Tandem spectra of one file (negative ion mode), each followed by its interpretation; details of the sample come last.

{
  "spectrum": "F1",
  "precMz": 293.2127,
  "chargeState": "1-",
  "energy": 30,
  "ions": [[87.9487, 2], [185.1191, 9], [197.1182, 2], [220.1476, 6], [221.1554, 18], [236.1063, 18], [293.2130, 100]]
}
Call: C18H29O3-; most likely C18H30O3 as [M-H]-. No structure assigned. RT 380 s.
Fragment ions: 185.1191 C10H17O3-; 197.1182 C11H17O3-; 220.1476 C14H20O2-•; 221.1554 C14H21O2-; 293.2130 C18H29O3- precursor

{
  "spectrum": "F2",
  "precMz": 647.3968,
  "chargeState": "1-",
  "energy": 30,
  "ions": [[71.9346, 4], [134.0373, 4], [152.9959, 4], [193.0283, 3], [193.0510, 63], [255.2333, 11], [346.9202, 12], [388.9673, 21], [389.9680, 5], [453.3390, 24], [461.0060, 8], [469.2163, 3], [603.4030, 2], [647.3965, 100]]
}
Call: Composition C40H55O7-; not identified further. Class: Prenol lipids. RT 383 s.
Fragment ions: 193.0510 C10H9O4-; 255.2333 C16H31O2-; 453.3390 C30H45O3-; 647.3965 C40H55O7- precursor

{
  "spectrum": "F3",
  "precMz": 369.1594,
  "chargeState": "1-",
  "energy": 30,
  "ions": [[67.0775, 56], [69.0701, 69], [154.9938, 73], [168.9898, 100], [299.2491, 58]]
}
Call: Not annotated. RT 384 s.

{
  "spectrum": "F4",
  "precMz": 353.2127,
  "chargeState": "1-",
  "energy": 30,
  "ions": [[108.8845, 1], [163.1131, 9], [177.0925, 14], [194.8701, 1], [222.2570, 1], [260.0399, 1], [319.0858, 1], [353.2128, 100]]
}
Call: C23H29O3-; most likely C23H30O3 as [M-H]-. No structure assigned. RT 394 s.
Fragment ions: 163.1131 C11H15O-; 177.0925 C11H13O2-; 353.2128 C23H29O3- precursor
Possible structures for C23H30O3 [M-H]- (probability): 10% Cc1cc(Cc2cc(C)cc(C(C)(C)C=O)c2O)c(O)c(C(C)(C)C)c1 (in silico); 9% Cc1cc(C(C)(C)C)cc(Cc2cc(C(C)(C)C)cc(C=O)c2O)c1O; 4% Cc1cc(Cc2cc(C=O)cc(C(C)(C)C)c2O)c(O)c(C(C)(C)C)c1 (in silico); 3% bis(3-tert-butyl-2-hydroxy-5-methylphenyl)methanone, Cc1cc(C(=O)c2cc(C)cc(C(C)(C)C)c2O)c(O)c(C(C)(C)C)c1; 74% something else

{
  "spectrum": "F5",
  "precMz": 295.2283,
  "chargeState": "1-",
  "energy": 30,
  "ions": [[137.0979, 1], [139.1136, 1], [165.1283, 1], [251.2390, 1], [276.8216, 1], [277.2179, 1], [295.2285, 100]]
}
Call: Composition C18H31O3-; not identified further. RT 395 s.
Fragment ions: 137.0979 C9H13O-; 139.1136 C9H15O-; 165.1283 C11H17O-; 251.2390 C17H31O-; 277.2179 C18H29O2-; 295.2285 C18H31O3- precursor

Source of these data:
Organism or sample type: Thermus thermophilus
Acquired on: Thermo Orbitrap Exploris 120
Sample: treatment: thermophilic isolate inoculated, 55 C for 48 hours; material: sterilized milk culture; strain: isolate AR1; method: negative ion mode; group: thermophile; chromatography: Reversed phase; ACQUITY UPLC HSS T3 (150 x 2.1mm,1.8um)
Dataset: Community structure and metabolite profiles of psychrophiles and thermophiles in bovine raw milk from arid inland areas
